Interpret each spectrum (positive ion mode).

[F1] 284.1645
168.0795 38 C12H10N+
180.0814 38 C13H10N+
181.0888 79 C13H11N+•
182.0952 64 C13H12N+
184.1118 44 C13H14N+
194.0939 21
196.1122 100 C14H14N+
197.1173 20
198.1295 29
206.0969 23 C15H12N+
210.1253 18
226.1225 90 C15H16NO+
227.1278 26
236.1459 52
238.1579 33 C17H20N+
266.1575 70
267.1008 23
273.0657 22
-> Composition C18H22NO2+; not identified further. RT 4.4 min.

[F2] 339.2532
105.0701 8 C8H9+
107.0847 7 C8H11+
119.0861 15 C9H11+
121.1002 5 C9H13+
133.0995 6
135.1164 4 C10H15+
145.0998 9
149.0946 5
159.1176 15
161.1315 100 C12H17+
162.1349 14
173.1328 8 C13H17+
179.1418 26 C12H19O+
180.1478 8
201.1640 38
219.1742 55 C15H23O+
220.1776 4
339.2533 36 C20H35O4+ precursor
-> Likely formula C20H34O4 ([M+H]+, ion C20H35O4+). RT 4.1 min.

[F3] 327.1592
149.0949 4 C10H13O+
185.0590 3 C12H9O2+
203.0341 5 C11H7O4+
211.0724 4
213.0535 5 C13H9O3+
217.0497 3 C12H9O4+
239.0691 23 C15H11O3+
240.0750 4
241.0473 10
243.0608 3
253.0881 6
255.0648 5 C15H11O4+
259.0953 5 C15H15O4+
271.0945 21 C16H15O4+
285.1103 17 C17H17O4+
297.1113 16 C18H17O4+
298.1135 3
327.1593 100 C20H23O4+ precursor
-> Likely formula C20H22O4 ([M+H]+, ion C20H23O4+). RT 2.7 min.
Possible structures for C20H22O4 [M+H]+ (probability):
- Dentatin, C=CC(C)(C)c1c2c(c(OC)c3ccc(=O)oc13)C=CC(C)(C)O2 (29%)
- C=CC(C)(C)c1c(OC)c2c(c3ccc(=O)oc13)OC(C)(C)C=C2 (17%)
- none of these (54%)

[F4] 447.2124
116.0480 4
121.0651 16 C8H9O+
134.0593 100 C8H8NO+
135.0621 13
152.0694 3
152.1074 25 C9H14NO+
153.1087 3
197.0811 6 C10H13O4+
273.0581 3
296.1115 8 C14H18NO6+
447.2130 85 C23H31N2O7+ precursor
-> Likely formula C23H30N2O7 ([M+H]+, ion C23H31N2O7+). Class: Benzene and substituted derivatives. RT 2.6 min.
Possible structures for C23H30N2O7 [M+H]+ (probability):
- CNCCc1ccc(OC2OC(COC(=O)c3ccccc3NC)C(O)C(O)C2O)cc1 (in silico) (18%)
- none of these (82%)

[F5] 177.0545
79.0546 5 C6H7+
81.0677 4
95.0487 5 C6H7O+
116.0612 6 C9H8+•
117.0340 15 C8H5O+
118.0344 3
121.0656 14
122.0476 5
122.0702 6
131.0865 4
133.0609 6
145.0272 42 C9H5O2+
146.0333 5
149.0581 14
161.1347 6
163.0346 4
174.0383 5
177.0534 100 C10H9O3+ precursor
-> Likely formula C10H8O3 ([M+H]+, ion C10H9O3+). RT 3.2 min.

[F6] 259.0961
131.0489 4 C9H7O+
159.0422 2
173.0579 2
187.0392 2 C11H7O3+
189.0538 16 C11H9O3+
201.0531 5
202.0257 2
205.0495 4 C11H9O4+
213.0546 3 C13H9O3+
217.0490 4 C12H9O4+
227.0696 8 C14H11O3+
228.0740 2
229.0487 22 C13H9O4+
230.0531 3
231.1024 3
243.1012 9
244.0725 4 C14H12O4+•
259.0965 100 C15H15O4+ precursor
-> Composition C15H15O4+; not identified further. RT 4.0 min.

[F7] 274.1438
172.0751 4
176.0692 4
202.0876 7
209.0844 4
224.1057 18 C15H14NO+
226.0855 41 C14H12NO2+
227.0897 5
241.1106 5
256.1331 100 C16H18NO2+
257.1369 22
272.0912 5
274.1454 9 C16H20NO3+ precursor
-> Likely formula C16H19NO3 ([M+H]+, ion C16H20NO3+). RT 4.4 min.
Possible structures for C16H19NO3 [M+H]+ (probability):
- COc1c(C=CC(C)(C)O)c(=O)n(C)c2ccccc12 (45%)
- none of these (55%)

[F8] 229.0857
115.0543 1 C9H7+
131.0483 4 C9H7O+
147.0436 2 C9H7O2+
155.0850 3 C12H11+
159.0457 3
175.0389 15 C10H7O3+
183.0789 2
185.0596 2 C12H9O2+
186.0696 2
187.0368 2
187.0736 2
188.0423 2
201.0553 2
211.0766 3
213.0533 7 C13H9O3+
214.0621 6 C13H10O3+•
215.0673 2
229.0866 100 C14H13O3+ precursor
-> Likely formula C14H12O3 ([M+H]+, ion C14H13O3+). RT 4.2 min.
Possible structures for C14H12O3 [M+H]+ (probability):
- Seselin, CC1(C)C=Cc2c(ccc3ccc(=O)oc23)O1 (19%)
- Xanthyletin, CC1(C)C=Cc2cc3ccc(=O)oc3cc2O1 (11%)
- none of these (70%)

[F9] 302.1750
142.0642 8 C10H8N+
143.0709 7 C7H11O3+
168.0799 5 C12H10N+
180.0822 4
181.0873 34 C13H11N+•
183.0654 5
184.1126 5 C13H14N+
196.1115 17 C14H14N+
198.0909 5 C13H12NO+
212.1062 8 C14H14NO+
214.1232 100 C14H16NO+
215.1259 11
228.1399 4
242.1178 21 C15H16NO2+
266.1534 8 C18H20NO+
284.1638 39 C18H22NO2+
285.1656 7
302.1743 54 C18H24NO3+ precursor
-> Likely formula C18H23NO3 ([M+H]+, ion C18H24NO3+). RT 3.8 min.

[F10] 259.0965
131.0488 2 C9H7O+
160.1339 2
173.0585 2 C11H9O2+
177.0526 2
189.0544 8 C11H9O3+
201.0540 5 C12H9O3+
202.0258 2
205.0492 5 C11H9O4+
213.0551 2 C13H9O3+
217.0484 5 C12H9O4+
217.0839 2
227.0707 12 C14H11O3+
228.0766 2
229.0496 33 C13H9O4+
230.0541 3
243.0650 2 C14H11O4+
244.0728 5 C14H12O4+•
259.0970 100 C15H15O4+ precursor
-> Likely formula C15H14O4 ([M+H]+, ion C15H15O4+). RT 2.5 min.
Possible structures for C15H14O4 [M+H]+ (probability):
- Xanthoxyletin, COc1c2c(cc3oc(=O)ccc13)OC(C)(C)C=C2 (24%)
- 5-Methoxyseselin, COc1cc2c(c3oc(=O)ccc13)C=CC(C)(C)O2 (7%)
- none of these (69%)

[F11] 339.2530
81.0685 6
105.0703 13 C8H9+
119.0841 9
121.1002 8 C9H13+
123.0774 4
145.1005 6 C11H13+
147.1178 5
159.1158 20 C12H15+
161.1327 100 C12H17+
162.1365 7
173.1315 6 C13H17+
179.1430 35 C12H19O+
201.1630 26
202.1681 5
219.1742 51 C15H23O+
220.1758 12
237.1895 4
339.2513 19 C20H35O4+ precursor
-> Likely formula C20H34O4 ([M+H]+, ion C20H35O4+). RT 4.1 min.

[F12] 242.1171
103.0542 4
105.0320 4
120.0802 100 C8H10N+
121.0833 12
131.0496 8 C9H7O+
137.0815 4
153.0692 7 C12H9+
159.0433 10 C10H7O2+
172.0741 4
174.0517 5
175.0748 4
187.0387 6
189.0538 33
201.0557 10
213.0549 4
224.1087 13
225.0898 5 C15H13O2+
227.0667 5
-> Likely formula C15H15NO2 ([M+H]+, ion C15H16NO2+). RT 3.0 min.
Possible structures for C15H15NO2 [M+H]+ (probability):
- (2-amino-1-phenylethyl) benzoate, NCC(OC(=O)c1ccccc1)c1ccccc1 (8%)
- 2-(4-aminophenyl)ethyl benzoate, Nc1ccc(CCOC(=O)c2ccccc2)cc1 (4%)
- none of these (88%)

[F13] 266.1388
133.0866 18
134.0962 15 C9H12N+
145.0894 12
146.0963 8 C10H12N+
148.1115 39 C10H14N+
160.1110 57 C11H14N+
161.1130 8
162.1266 21 C11H16N+
165.1149 17 C10H15NO+•
192.1389 57
193.1418 11
206.1178 54 C12H16NO2+
207.1200 13
220.1329 80 C13H18NO2+
221.1389 25
238.1431 8 C13H20NO3+
248.1265 17 C14H18NO3+
266.1384 100 C14H20NO4+ precursor
-> Composition C14H20NO4+; not identified further. Class: Carboxylic acids and derivatives. RT 3.3 min.

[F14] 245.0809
115.0528 10
117.0690 6 C9H9+
131.0478 20
132.0467 6
132.0796 8
155.0815 6
158.0622 16
159.0408 9
175.0379 29 C10H7O3+
176.0384 6
184.9855 6
187.0384 6 C11H7O3+
189.0540 100 C11H9O3+
190.0565 14
191.0732 7
221.0176 8
229.0877 26
245.0792 9 C14H13O4+ precursor
-> Composition C14H13O4+; not identified further. RT 3.5 min.

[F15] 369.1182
119.0508 5
128.0610 3
131.0509 3
147.0434 16 C9H7O2+
175.0383 22 C10H7O3+
187.0403 6
203.0698 100 C12H11O3+
204.0738 13
207.0643 34 C11H11O4+
208.0628 6
209.0741 3
245.0811 13 C14H13O4+
351.1033 5
367.2087 22
-> Composition C17H21O9+; not identified further. RT 3.3 min.

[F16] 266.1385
121.0298 9
133.0867 25
134.0964 29 C9H12N+
148.1120 61 C10H14N+
149.1178 17
160.1111 78 C11H14N+
161.1148 13
162.1274 9 C11H16N+
165.1135 9
178.1194 12
192.1388 70 C12H18NO+
206.1144 43
207.1217 12
220.1337 100 C13H18NO2+
221.1401 27
230.0936 9
248.1240 21
266.1376 91 C14H20NO4+ precursor
-> C14H19NO4, [M+H]+: O=C(O)C(C)N(C(=O)COC)c1c(C)cccc1C or an isomer (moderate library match). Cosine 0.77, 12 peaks. RT 2.9 min.

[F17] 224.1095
91.0535 8 C7H7+
105.0329 6 C7H5O+
106.0638 5
116.0512 4
121.0642 66 C8H9O+
122.0671 9
134.0600 100 C8H8NO+
135.0624 13
152.1042 10
169.0836 3
224.1100 6 C12H18NOS+ precursor
-> Composition C12H18NOS+; not identified further. RT 2.6 min.
Possible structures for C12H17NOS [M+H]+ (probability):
- S-butyl 2-(methylamino)benzenecarbothioate, CCCCSC(=O)c1ccccc1NC (12%)
- none of these (88%)

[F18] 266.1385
133.0890 26 C9H11N+•
134.0934 15
160.1121 38 C11H14N+
162.1281 10 C11H16N+
166.1210 8
178.1192 10
192.0538 9
192.1383 67 C12H18NO+
205.0804 11
206.1139 24
207.1209 11
211.0739 9
220.1333 72 C13H18NO2+
221.1356 10
223.0940 8
238.1536 14
248.1359 11
266.1369 100 C14H20NO4+ precursor
-> Composition C14H20NO4+; not identified further. RT 3.3 min.

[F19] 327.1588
183.0818 5
203.0349 6
211.0748 5 C14H11O2+
213.0549 6 C13H9O3+
217.0491 4 C12H9O4+
227.0692 4 C14H11O3+
239.0690 20 C15H11O3+
240.0733 5
241.0490 13 C14H9O4+
253.0866 9 C16H13O3+
255.0644 9 C15H11O4+
259.0977 8
271.0963 28 C16H15O4+
285.1108 25 C17H17O4+
297.1112 24 C18H17O4+
300.0502 5
315.0745 5
327.1591 100 C20H23O4+ precursor
-> Likely formula C20H22O4 ([M+H]+, ion C20H23O4+). RT 3.3 min.
Possible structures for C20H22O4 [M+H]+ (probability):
- Dentatin, C=CC(C)(C)c1c2c(c(OC)c3ccc(=O)oc13)C=CC(C)(C)O2 (29%)
- C=CC(C)(C)c1c(OC)c2c(c3ccc(=O)oc13)OC(C)(C)C=C2 (17%)
- none of these (54%)

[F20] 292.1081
135.0318 1
136.0392 1 C7H6NO2+
142.0526 5 C9H6N2+•
143.0591 1 C9H7N2+
157.0754 17 C10H9N2+
158.0784 1
175.0496 7 C9H7N2O2+
176.0522 1
221.0427 1
235.0819 1
251.0681 4 C14H9N3O2+•
260.0780 1
263.0839 1
277.0853 2 C16H11N3O2+•
292.1083 100 C17H14N3O2+ precursor
-> Tentative composition C17H14N3O2+. RT 3.0 min.

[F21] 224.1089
77.0404 4
91.0537 5 C7H7+
93.0682 3
103.0545 6 C8H7+
105.0337 18 C7H5O+
106.0671 6
116.0493 6 C8H6N+
121.0640 77 C8H9O+
122.0684 8
134.0604 100 C8H8NO+
135.0632 10
151.0741 4
152.1036 5
169.0859 4
207.1367 4
224.1061 17
-> Composition C12H18NOS+; not identified further. RT 2.6 min.
Possible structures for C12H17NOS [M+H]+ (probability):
- S-butyl 2-(methylamino)benzenecarbothioate, CCCCSC(=O)c1ccccc1NC (11%)
- none of these (89%)

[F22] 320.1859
142.0651 20 C10H8N+
181.0880 27
182.0940 9
184.1112 11 C13H14N+
196.1093 19 C11H16O3+•
212.1060 30
214.1228 100 C14H16NO+
215.1263 15
232.1337 40 C14H18NO2+
242.1172 16 C15H16NO2+
243.1225 8
244.1316 11 C15H18NO2+
259.0968 25
281.0769 7
284.1653 31 C18H22NO2+
302.0685 8
302.1747 37 C18H24NO3+
320.1855 36 C18H26NO4+ precursor
-> Likely formula C18H25NO4 ([M+H]+, ion C18H26NO4+). Class: Indoles and derivatives. RT 3.1 min.

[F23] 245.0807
131.0489 16 C9H7O+
141.0684 5
144.0623 4
174.0652 4
175.0353 7
177.0527 6
187.0348 4
188.0457 5 C11H8O3+•
188.0692 7
189.0547 41 C11H9O3+
203.0699 15 C12H11O3+
212.0490 4
215.0401 4
229.0468 4
230.0552 8
243.0763 4
243.0943 4
245.0802 100
-> Composition C14H13O4+; not identified further. RT 4.1 min.
Possible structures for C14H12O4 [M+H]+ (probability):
- 7-methoxy-8-[(E)-3-oxobut-1-enyl]chromen-2-one, COc1ccc2ccc(=O)oc2c1C=CC(C)=O (20%)
- Suberenone, COc1cc2oc(=O)ccc2cc1C=CC(C)=O (6%)
- 8-acetyl-7-hydroxy-6-prop-2-enylchromen-2-one, C=CCc1cc2ccc(=O)oc2c(C(C)=O)c1O (5%)
- none of these (69%)

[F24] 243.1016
115.0530 4 C9H7+
131.0495 22 C9H7O+
147.0431 4 C9H7O2+
155.0842 3 C12H11+
159.0430 9 C10H7O2+
161.0584 3 C10H9O2+
173.0606 11
175.0390 10 C10H7O3+
185.0602 3 C12H9O2+
187.0379 7 C11H7O3+
189.0548 48 C11H9O3+
190.0580 5
201.0552 14
202.0567 4
203.0712 7
212.0855 4
213.0547 6 C13H9O3+
243.1010 100 C15H15O3+ precursor
-> Composition C15H15O3+; not identified further. RT 3.9 min.

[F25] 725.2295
85.0279 19 C4H5O2+
103.0375 12
127.0381 45 C6H7O3+
129.0548 15 C6H9O3+
145.0497 28 C6H9O4+
147.0470 9
147.0654 10 C6H11O4+
153.0175 72 C7H5O4+
163.0599 9 C6H11O5+
192.0655 11
195.0280 20 C9H7O5+
207.0683 14
255.0879 12
271.0870 9
273.0757 100 C15H13O5+
274.0790 15
307.1010 12 C12H19O9+
315.0880 11
-> Level 3: C33H40O18 | [M+H]+ | Melitidin or isomer | CC1OC(OC2C(Oc3cc(O)c4c(c3)OC(c3ccc(O)cc3)CC4=O)OC(COC(=O)CC(C)(O)CC(=O)O)C(O)C2O)C(O)C(O)C1O. RT 3.1 min.

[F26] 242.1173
103.0543 4
120.0804 100 C8H10N+
121.0842 10
189.0539 7
-> Likely formula C15H15NO2 ([M+H]+, ion C15H16NO2+). RT 3.0 min.
Possible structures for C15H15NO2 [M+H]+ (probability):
- (2-amino-1-phenylethyl) benzoate, NCC(OC(=O)c1ccccc1)c1ccccc1 (8%)
- 2-(4-aminophenyl)ethyl benzoate, Nc1ccc(CCOC(=O)c2ccccc2)cc1 (4%)
- none of these (88%)

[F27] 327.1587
183.0781 4
185.0606 2
211.0729 4
213.0528 4
217.0500 3 C12H9O4+
227.0693 2 C14H11O3+
229.0473 2
239.0701 15 C15H11O3+
241.0488 5 C14H9O4+
253.0875 3
255.0665 4
259.0963 5 C15H15O4+
271.0966 24 C16H15O4+
272.0992 3
285.1127 10 C17H17O4+
297.1129 7 C18H17O4+
315.0728 4
327.1590 100 C20H23O4+ precursor
-> Likely formula C20H22O4 ([M+H]+, ion C20H23O4+). RT 3.3 min.
Possible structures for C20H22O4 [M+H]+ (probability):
- Dentatin, C=CC(C)(C)c1c2c(c(OC)c3ccc(=O)oc13)C=CC(C)(C)O2 (29%)
- C=CC(C)(C)c1c(OC)c2c(c3ccc(=O)oc13)OC(C)(C)C=C2 (17%)
- none of these (54%)

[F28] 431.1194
137.0587 5 C8H9O2+
165.0545 13 C9H9O3+
167.0802 24
183.0649 100 C9H11O4+
184.0686 10
271.0596 4 C15H11O5+
431.1197 5 C18H23O12+ precursor
-> Likely formula C18H22O12 ([M+H]+, ion C18H23O12+). Class: Organooxygen compounds. RT 2.8 min.

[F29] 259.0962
131.0498 2 C9H7O+
161.0591 1 C10H9O2+
173.0589 1 C11H9O2+
177.0529 2
189.0541 9 C11H9O3+
201.0538 5 C12H9O3+
203.0316 1
205.0482 5 C11H9O4+
213.0539 2 C13H9O3+
217.0480 4 C12H9O4+
227.0699 6 C14H11O3+
229.0492 20 C13H9O4+
230.0529 3
231.1020 2 C14H15O3+
243.0625 3
243.1014 4
244.0703 3
259.0964 100 C15H15O4+ precursor
-> Composition C15H15O4+; not identified further. Class: Coumarins and derivatives. RT 4.0 min.

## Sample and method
Source: Citrus sinensis
Instrument: maXis 4G
Preparation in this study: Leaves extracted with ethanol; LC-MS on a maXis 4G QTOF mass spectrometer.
Extract: ethanol
Method: maXis 4G LC-MS
Material: leaf
Dataset: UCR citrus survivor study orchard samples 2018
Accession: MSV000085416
